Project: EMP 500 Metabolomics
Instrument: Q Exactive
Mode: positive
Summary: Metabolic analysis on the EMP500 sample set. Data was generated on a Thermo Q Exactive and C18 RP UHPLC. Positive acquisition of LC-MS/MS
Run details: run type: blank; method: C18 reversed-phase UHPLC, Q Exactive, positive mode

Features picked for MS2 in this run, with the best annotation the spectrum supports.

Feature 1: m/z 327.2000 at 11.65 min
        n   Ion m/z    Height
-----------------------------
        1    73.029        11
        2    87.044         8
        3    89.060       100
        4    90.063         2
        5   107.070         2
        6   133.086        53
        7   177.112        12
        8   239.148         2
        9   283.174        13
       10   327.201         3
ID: Ion formula C14H31O8+; adduct and structure open. May be an in-source fragment.
Annotated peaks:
- 73.029: C3H5O2+
- 87.044: C4H7O2+
- 89.060: C4H9O2+
- 177.112: C8H17O4+
- 283.174: C12H27O7+
- 327.201: precursor

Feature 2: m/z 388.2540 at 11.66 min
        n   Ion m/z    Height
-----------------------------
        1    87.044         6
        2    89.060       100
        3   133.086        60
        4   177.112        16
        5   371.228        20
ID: C16H34O9, seen as [M+NH4]+; assigned to Octaethylene glycol, OCCOCCOCCOCCOCCOCCOCCOCCO.
Annotated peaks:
- 87.044: C4H7O2+
- 89.060: C4H9O2+ (piece *CCOCCO)
- 177.112: C8H17O4+ (piece *CCOCCOCCOCCO)
- 371.228: C16H35O9+
Candidates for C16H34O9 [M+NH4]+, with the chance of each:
- Octaethylene glycol, OCCOCCOCCOCCOCCOCCOCCOCCO (91%)
- none of these (9%)

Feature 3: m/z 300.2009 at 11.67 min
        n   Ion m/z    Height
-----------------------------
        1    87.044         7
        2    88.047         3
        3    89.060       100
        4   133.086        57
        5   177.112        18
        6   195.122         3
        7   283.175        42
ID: C12H26O7, seen as [M+NH4]+; assigned to Hexaethylene glycol, OCCOCCOCCOCCOCCOCCO. Likely class: Organooxygen compounds.
Annotated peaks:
- 87.044: C4H7O2+
- 89.060: C4H9O2+ (piece *CCOCCO)
- 283.175: C12H27O7+
Candidates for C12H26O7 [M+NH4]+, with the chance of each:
- Hexaethylene glycol, OCCOCCOCCOCCOCCOCCO (95%)
- none of these (5%)

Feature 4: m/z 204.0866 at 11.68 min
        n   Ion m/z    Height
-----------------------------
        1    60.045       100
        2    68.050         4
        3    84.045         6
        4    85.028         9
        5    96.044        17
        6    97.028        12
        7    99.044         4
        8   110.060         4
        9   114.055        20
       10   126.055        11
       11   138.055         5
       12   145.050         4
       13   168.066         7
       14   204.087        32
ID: Level 3: related to the [M+H-H2O]+ ion of Glucosamine, NC1C(O)OC(CO)C(O)C1O, with +C2H2O (+42.0106 Da). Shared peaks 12, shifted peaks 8. That gives C8H14NO5+. The link is tentative.
Annotated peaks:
- 60.045: C2H6NO+
- 68.050: C4H6N+
- 84.045: C4H6NO+
- 85.028: C4H5O2+
- 96.044: C5H6NO+
- 97.028: C5H5O2+
- 99.044: C5H7O2+
- 110.060: C6H8NO+
- 114.055: C5H8NO2+
- 126.055: C6H8NO2+
- 138.055: C7H8NO2+
- 145.050: C6H9O4+
- 168.066: C8H10NO3+
- 204.087: precursor

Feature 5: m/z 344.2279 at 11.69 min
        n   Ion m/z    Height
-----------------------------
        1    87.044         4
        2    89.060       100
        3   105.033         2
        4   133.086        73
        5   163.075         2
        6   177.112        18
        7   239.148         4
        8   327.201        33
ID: C14H30O8, seen as [M+NH4]+; assigned to heptaethylene glycol, OCCOCCOCCOCCOCCOCCOCCO.
Annotated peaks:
- 87.044: C4H7O2+
- 89.060: C4H9O2+ (piece *CCOCCO)
- 177.112: C8H17O4+ (piece *CCOCCOCCOCCO)
- 327.201: C14H31O8+
Candidates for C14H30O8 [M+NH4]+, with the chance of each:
- heptaethylene glycol, OCCOCCOCCOCCOCCOCCOCCO (96%)
- none of these (4%)

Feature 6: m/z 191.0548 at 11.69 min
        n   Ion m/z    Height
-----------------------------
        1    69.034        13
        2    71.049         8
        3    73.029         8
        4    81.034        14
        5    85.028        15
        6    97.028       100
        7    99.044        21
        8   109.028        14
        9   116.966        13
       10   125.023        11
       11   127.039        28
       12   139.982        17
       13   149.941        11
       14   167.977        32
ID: Ion formula C7H11O6+; adduct and structure open.
Annotated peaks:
- 69.034: C4H5O+
- 71.049: C4H7O+
- 73.029: C3H5O2+
- 81.034: C5H5O+
- 85.028: C4H5O2+
- 97.028: C5H5O2+
- 99.044: C5H7O2+
- 109.028: C6H5O2+
- 125.023: C6H5O3+
- 127.039: C6H7O3+

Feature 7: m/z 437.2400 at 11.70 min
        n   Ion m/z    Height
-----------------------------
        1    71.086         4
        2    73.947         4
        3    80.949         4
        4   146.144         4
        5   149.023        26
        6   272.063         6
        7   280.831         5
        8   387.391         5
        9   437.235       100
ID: Unassigned.

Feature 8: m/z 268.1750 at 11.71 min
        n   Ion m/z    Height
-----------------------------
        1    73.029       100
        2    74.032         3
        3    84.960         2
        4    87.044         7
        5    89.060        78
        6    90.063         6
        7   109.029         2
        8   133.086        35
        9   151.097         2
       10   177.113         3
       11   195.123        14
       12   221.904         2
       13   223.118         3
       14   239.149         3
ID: C11H26NO6+; most likely C11H22O6 as [M+NH4]+. No structure assigned.
Annotated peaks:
- 73.029: C3H5O2+
- 87.044: C4H7O2+
- 89.060: C4H9O2+
- 195.123: C8H19O5+
Candidates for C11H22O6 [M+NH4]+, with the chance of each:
- CCOCCOCCOCCOCCOC=O (in silico) (10%)
- 3-[2-[2-[2-(2-hydroxyethoxy)ethoxy]ethoxy]ethoxy]propanal, O=CCCOCCOCCOCCOCCO (9%)
- 2-[2-[2-[2-(oxiran-2-ylmethoxy)ethoxy]ethoxy]ethoxy]ethanol, OCCOCCOCCOCCOCC1CO1 (4%)
- none of these (77%)

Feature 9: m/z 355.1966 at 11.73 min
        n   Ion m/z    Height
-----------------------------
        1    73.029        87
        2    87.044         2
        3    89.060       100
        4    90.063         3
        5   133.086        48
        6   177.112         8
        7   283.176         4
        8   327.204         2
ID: C15H31O9+; most likely C15H30O9 as [M+H]+. No structure assigned.
Annotated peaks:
- 73.029: C3H5O2+
- 89.060: C4H9O2+
- 177.112: C8H17O4+
- 283.176: C12H27O7+
Candidates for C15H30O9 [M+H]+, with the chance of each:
- O=COCCOCCOCCOCCOCCOCCOCCO (in silico) (22%)
- none of these (78%)

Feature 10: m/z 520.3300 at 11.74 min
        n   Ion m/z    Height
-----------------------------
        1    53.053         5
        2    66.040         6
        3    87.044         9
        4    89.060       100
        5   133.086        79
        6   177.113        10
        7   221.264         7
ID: C22H46O12, seen as [M+NH4]+; assigned to undecaethylene glycol, OCCOCCOCCOCCOCCOCCOCCOCCOCCOCCOCCO. Likely class: Organooxygen compounds.
Annotated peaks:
- 87.044: C4H7O2+
- 89.060: C4H9O2+ (piece *CCOCCO)
- 177.113: C8H17O4+ (piece *CCOCCOCCOCCO)
Candidates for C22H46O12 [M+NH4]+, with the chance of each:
- undecaethylene glycol, OCCOCCOCCOCCOCCOCCOCCOCCOCCOCCOCCO (95%)
- none of these (5%)

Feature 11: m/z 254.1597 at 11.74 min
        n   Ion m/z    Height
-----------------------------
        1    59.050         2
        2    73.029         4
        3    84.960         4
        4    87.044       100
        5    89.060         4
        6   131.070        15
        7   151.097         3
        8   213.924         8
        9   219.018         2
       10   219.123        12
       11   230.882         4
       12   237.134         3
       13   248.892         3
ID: C10H24NO6+; most likely C10H20O6 as [M+NH4]+. No structure assigned.
Annotated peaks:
- 73.029: C3H5O2+
- 87.044: C4H7O2+
- 131.070: C6H11O3+
- 219.123: C10H19O5+

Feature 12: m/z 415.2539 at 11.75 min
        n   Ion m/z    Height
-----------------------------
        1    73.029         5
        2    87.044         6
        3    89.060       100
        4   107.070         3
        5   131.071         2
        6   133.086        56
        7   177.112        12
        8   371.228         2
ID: Level 3: C18H38O10 | [M+H]+ | Nonaethylene glycol or isomer | O(CCOCCO)CCOCCOCCOCCOCCOCCOCCO.
Annotated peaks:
- 87.044: C4H7O2+
- 89.060: C4H9O2+
- 107.070: C4H11O3+
- 131.071: C6H11O3+
- 177.112: C8H17O4+
- 371.228: C16H35O9+

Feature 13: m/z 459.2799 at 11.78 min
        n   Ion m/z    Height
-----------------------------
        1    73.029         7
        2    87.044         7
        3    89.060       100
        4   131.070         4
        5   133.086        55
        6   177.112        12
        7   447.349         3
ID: C20H42O11, seen as [M+H]+; assigned to decaethylene glycol, OCCOCCOCCOCCOCCOCCOCCOCCOCCOCCO.
Annotated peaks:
- 73.029: C3H5O2+
- 87.044: C4H7O2+
- 89.060: C4H9O2+ (piece *CCOCCO)
- 177.112: C8H17O4+ (piece *CCOCCOCCOCCO)
Candidates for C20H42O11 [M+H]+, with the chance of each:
- decaethylene glycol, OCCOCCOCCOCCOCCOCCOCCOCCOCCOCCO (92%)
- none of these (8%)

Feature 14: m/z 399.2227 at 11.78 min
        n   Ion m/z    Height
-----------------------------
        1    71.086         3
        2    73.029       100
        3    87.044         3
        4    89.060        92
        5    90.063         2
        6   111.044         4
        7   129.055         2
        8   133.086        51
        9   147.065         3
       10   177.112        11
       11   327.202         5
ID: C17H35O10+; most likely C17H34O10 as [M+H]+. No structure assigned.
Annotated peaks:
- 73.029: C3H5O2+
- 89.060: C4H9O2+
- 111.044: C6H7O2+
- 177.112: C8H17O4+
- 327.202: C14H31O8+
Candidates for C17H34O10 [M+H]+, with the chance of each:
- O=COCCOCCOCCOCCOCCOCCOCCOCCO (in silico) (17%)
- O=C(O)CCOCCOCCOCCOCCOCCOCCOCCO (15%)
- none of these (68%)

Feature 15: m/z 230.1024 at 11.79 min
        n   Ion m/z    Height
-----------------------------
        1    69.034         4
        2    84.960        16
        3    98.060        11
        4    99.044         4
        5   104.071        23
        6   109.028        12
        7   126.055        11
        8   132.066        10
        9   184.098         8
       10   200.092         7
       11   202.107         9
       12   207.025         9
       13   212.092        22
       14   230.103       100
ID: Ion formula C10H16NO5+; adduct and structure open.
Annotated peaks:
- 69.034: C4H5O+
- 98.060: C5H8NO+
- 99.044: C5H7O2+
- 104.071: C4H10NO2+
- 109.028: C6H5O2+
- 126.055: C6H8NO2+
- 132.066: C5H10NO3+
- 184.098: C9H14NO3+
- 200.092: C9H14NO4+
- 202.107: C9H16NO4+
- 212.092: C10H14NO4+
- 230.103: precursor

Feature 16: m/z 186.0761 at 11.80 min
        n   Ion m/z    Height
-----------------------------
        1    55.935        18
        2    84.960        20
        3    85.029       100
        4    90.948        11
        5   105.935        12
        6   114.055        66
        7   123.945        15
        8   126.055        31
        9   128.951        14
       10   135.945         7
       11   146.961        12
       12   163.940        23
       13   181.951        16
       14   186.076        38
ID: Ion formula C8H12NO4+; adduct and structure open.
Annotated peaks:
- 85.029: C4H5O2+
- 114.055: C5H8NO2+
- 126.055: C6H8NO2+
- 186.076: precursor

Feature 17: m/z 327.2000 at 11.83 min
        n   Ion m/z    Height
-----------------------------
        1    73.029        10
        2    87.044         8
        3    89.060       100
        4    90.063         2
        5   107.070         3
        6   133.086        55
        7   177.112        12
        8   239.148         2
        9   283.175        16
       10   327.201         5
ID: C14H30O8, seen as [M+H]+; assigned to heptaethylene glycol, OCCOCCOCCOCCOCCOCCOCCO.
Annotated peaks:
- 73.029: C3H5O2+
- 87.044: C4H7O2+
- 89.060: C4H9O2+ (piece *CCOCCO)
- 177.112: C8H17O4+ (piece *CCOCCOCCOCCO)
- 283.175: C12H27O7+
- 327.201: precursor
Candidates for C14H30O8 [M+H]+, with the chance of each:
- heptaethylene glycol, OCCOCCOCCOCCOCCOCCOCCO (99%)
- none of these (1%)

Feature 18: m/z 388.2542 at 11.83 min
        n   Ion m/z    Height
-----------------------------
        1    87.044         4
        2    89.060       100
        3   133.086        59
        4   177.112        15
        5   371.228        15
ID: C16H34O9, seen as [M+NH4]+; assigned to Octaethylene glycol, OCCOCCOCCOCCOCCOCCOCCOCCO. Likely class: Organooxygen compounds.
Annotated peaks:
- 89.060: C4H9O2+ (piece *CCOCCO)
- 177.112: C8H17O4+ (piece *CCOCCOCCOCCO)
- 371.228: C16H35O9+
Candidates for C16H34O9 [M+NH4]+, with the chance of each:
- Octaethylene glycol, OCCOCCOCCOCCOCCOCCOCCOCCO (90%)
- none of these (10%)

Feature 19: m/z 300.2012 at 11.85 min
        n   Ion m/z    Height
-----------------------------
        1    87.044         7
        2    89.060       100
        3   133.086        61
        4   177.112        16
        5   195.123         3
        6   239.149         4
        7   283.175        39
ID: C12H26O7, seen as [M+NH4]+; assigned to Hexaethylene glycol, OCCOCCOCCOCCOCCOCCO.
Annotated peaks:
- 87.044: C4H7O2+
- 89.060: C4H9O2+ (piece *CCOCCO)
- 239.149: C10H23O6+ (piece *OCCOCCOCCOCCOCCO)
- 283.175: C12H27O7+
Candidates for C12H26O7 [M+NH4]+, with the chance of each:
- Hexaethylene glycol, OCCOCCOCCOCCOCCOCCO (95%)
- none of these (5%)

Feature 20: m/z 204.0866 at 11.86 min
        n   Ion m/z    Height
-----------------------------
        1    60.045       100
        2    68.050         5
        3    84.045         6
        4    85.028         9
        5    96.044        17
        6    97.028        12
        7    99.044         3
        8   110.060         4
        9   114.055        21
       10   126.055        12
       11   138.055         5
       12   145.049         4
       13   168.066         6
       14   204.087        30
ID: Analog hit: Kanosamine | NC(C(O)C=O)C(O)C(O)CO | [M+H-H2O]+ | delta +42.0106 | +C2H2O. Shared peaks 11, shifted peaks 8. That gives C8H14NO5+. The scaffold is a hypothesis.
Annotated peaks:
- 60.045: C2H6NO+
- 68.050: C4H6N+
- 84.045: C4H6NO+
- 85.028: C4H5O2+
- 96.044: C5H6NO+
- 97.028: C5H5O2+
- 99.044: C5H7O2+
- 110.060: C6H8NO+
- 114.055: C5H8NO2+
- 126.055: C6H8NO2+
- 138.055: C7H8NO2+
- 145.049: C6H9O4+
- 168.066: C8H10NO3+
- 204.087: precursor

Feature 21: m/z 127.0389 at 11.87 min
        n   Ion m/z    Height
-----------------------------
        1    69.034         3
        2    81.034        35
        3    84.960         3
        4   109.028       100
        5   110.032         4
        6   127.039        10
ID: Ion formula C6H7O3+; adduct and structure open.
Annotated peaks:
- 81.034: C5H5O+
- 109.028: C6H5O2+
- 127.039: precursor

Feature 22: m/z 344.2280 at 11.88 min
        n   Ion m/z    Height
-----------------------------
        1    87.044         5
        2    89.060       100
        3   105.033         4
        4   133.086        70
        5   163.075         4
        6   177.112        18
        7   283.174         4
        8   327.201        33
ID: C14H30O8, seen as [M+NH4]+; assigned to heptaethylene glycol, OCCOCCOCCOCCOCCOCCOCCO. Likely class: Organooxygen compounds.
Annotated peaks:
- 87.044: C4H7O2+
- 89.060: C4H9O2+ (piece *CCOCCO)
- 163.075: C10H11O2+
- 177.112: C8H17O4+ (piece *CCOCCOCCOCCO)
- 283.174: C12H27O7+ (piece *OCCOCCOCCOCCOCCOCCO)
- 327.201: C14H31O8+
Candidates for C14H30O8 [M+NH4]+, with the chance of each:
- heptaethylene glycol, OCCOCCOCCOCCOCCOCCOCCO (96%)
- none of these (4%)

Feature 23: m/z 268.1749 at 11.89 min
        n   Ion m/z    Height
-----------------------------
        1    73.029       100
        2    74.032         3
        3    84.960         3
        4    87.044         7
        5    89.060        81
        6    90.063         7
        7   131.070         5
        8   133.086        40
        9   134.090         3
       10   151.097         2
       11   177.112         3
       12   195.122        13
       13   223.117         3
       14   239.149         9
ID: C11H26NO6+; most likely C11H22O6 as [M+NH4]+. No structure assigned.
Annotated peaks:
- 73.029: C3H5O2+
- 87.044: C4H7O2+
- 89.060: C4H9O2+
- 131.070: C6H11O3+
- 195.122: C8H19O5+
- 239.149: C10H23O6+
Candidates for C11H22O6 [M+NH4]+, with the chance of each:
- CCOCCOCCOCCOCCOC=O (in silico) (10%)
- 3-[2-[2-[2-(2-hydroxyethoxy)ethoxy]ethoxy]ethoxy]propanal, O=CCCOCCOCCOCCOCCO (9%)
- 2-[2-[2-[2-(oxiran-2-ylmethoxy)ethoxy]ethoxy]ethoxy]ethanol, OCCOCCOCCOCCOCC1CO1 (4%)
- none of these (77%)

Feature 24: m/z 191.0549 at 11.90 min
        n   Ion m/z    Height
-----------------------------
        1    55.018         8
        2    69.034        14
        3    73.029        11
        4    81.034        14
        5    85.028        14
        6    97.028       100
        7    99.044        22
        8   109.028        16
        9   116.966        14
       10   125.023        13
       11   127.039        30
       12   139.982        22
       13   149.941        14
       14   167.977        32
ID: Ion formula C7H11O6+; adduct and structure open.
Annotated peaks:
- 55.018: C3H3O+
- 69.034: C4H5O+
- 73.029: C3H5O2+
- 81.034: C5H5O+
- 85.028: C4H5O2+
- 97.028: C5H5O2+
- 99.044: C5H7O2+
- 109.028: C6H5O2+
- 125.023: C6H5O3+
- 127.039: C6H7O3+

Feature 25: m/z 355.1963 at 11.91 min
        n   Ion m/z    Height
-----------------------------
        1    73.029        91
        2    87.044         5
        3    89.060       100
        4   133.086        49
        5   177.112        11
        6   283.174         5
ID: C15H31O9+; most likely C15H30O9 as [M+H]+. No structure assigned.
Annotated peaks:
- 73.029: C3H5O2+
- 87.044: C4H7O2+
- 89.060: C4H9O2+
- 177.112: C8H17O4+
- 283.174: C12H27O7+
Candidates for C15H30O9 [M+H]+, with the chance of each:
- O=COCCOCCOCCOCCOCCOCCOCCO (in silico) (22%)
- none of these (78%)

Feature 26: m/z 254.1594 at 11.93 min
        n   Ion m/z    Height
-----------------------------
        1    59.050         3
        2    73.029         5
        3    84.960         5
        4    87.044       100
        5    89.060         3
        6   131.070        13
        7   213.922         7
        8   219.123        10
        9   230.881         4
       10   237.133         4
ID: C10H24NO6+; most likely C10H20O6 as [M+NH4]+. No structure assigned.
Annotated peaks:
- 73.029: C3H5O2+
- 87.044: C4H7O2+
- 131.070: C6H11O3+
- 219.123: C10H19O5+

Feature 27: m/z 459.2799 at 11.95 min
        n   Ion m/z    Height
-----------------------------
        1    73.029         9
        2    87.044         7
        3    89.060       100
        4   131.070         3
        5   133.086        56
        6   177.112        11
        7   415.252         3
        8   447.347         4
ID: C20H42O11, seen as [M+H]+; assigned to decaethylene glycol, OCCOCCOCCOCCOCCOCCOCCOCCOCCOCCO. Likely class: Organooxygen compounds.
Annotated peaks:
- 73.029: C3H5O2+
- 87.044: C4H7O2+
- 89.060: C4H9O2+ (piece *CCOCCO)
- 177.112: C8H17O4+ (piece *CCOCCOCCOCCO)
Candidates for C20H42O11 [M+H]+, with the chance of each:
- decaethylene glycol, OCCOCCOCCOCCOCCOCCOCCOCCOCCOCCO (92%)
- none of these (8%)

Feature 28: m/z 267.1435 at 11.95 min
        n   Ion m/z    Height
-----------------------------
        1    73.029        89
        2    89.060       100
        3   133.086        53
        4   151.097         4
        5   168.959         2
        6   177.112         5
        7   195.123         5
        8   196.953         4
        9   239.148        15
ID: C11H23O7+; most likely C11H22O7 as [M+H]+. No structure assigned.
Annotated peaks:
- 73.029: C3H5O2+
- 89.060: C4H9O2+
- 177.112: C8H17O4+
- 195.123: C8H19O5+
- 239.148: C10H23O6+
Candidates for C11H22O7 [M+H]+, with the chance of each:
- O=COCCOCCOCCOCCOCCO (in silico) (22%)
- none of these (78%)

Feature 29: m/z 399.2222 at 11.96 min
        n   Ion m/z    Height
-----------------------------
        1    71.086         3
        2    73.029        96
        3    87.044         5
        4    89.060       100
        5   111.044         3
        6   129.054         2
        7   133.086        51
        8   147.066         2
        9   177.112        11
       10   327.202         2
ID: C17H35O10+; most likely C17H34O10 as [M+H]+. No structure assigned.
Annotated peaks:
- 73.029: C3H5O2+
- 87.044: C4H7O2+
- 89.060: C4H9O2+
- 177.112: C8H17O4+
Candidates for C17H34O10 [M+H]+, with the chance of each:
- O=COCCOCCOCCOCCOCCOCCOCCOCCO (in silico) (17%)
- O=C(O)CCOCCOCCOCCOCCOCCOCCOCCO (15%)
- none of these (68%)

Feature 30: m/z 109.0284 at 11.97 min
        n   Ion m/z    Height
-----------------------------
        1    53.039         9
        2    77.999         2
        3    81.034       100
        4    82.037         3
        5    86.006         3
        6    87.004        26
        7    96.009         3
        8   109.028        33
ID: Ion formula C6H5O2+; adduct and structure open.
Annotated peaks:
- 53.039: C4H5+
- 81.034: C5H5O+
- 109.028: precursor
Candidates, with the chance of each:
- 1,4-benzoquinone, O=C1C=CC(=O)C=C1 as [M+H]+ (27%)
- 5-Hydroxymethyl-2-furancarboxaldehyde, O=Cc1ccc(CO)o1 as [M+H-H2O]+ (10%)
- 1,2-Benzoquinone, O=C1C=CC=CC1=O as [M+H]+ (6%)
- none of these (57%)

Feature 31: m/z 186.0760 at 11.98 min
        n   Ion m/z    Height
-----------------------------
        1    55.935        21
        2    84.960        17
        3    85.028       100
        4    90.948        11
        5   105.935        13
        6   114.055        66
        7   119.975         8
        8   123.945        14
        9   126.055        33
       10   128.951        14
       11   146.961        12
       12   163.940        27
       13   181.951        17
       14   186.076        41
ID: Ion formula C8H12NO4+; adduct and structure open.
Annotated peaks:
- 85.028: C4H5O2+
- 114.055: C5H8NO2+
- 126.055: C6H8NO2+
- 186.076: precursor

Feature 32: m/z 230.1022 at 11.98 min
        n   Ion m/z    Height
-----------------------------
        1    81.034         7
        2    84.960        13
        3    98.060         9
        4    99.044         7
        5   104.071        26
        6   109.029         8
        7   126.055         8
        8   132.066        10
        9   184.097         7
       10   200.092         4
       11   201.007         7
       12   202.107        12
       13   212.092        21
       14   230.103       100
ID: Ion formula C10H16NO5+; adduct and structure open.
Annotated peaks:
- 81.034: C5H5O+
- 98.060: C5H8NO+
- 99.044: C5H7O2+
- 104.071: C4H10NO2+
- 109.029: C6H5O2+
- 126.055: C6H8NO2+
- 132.066: C5H10NO3+
- 184.097: C9H14NO3+
- 200.092: C9H14NO4+
- 202.107: C9H16NO4+
- 212.092: C10H14NO4+
- 230.103: precursor
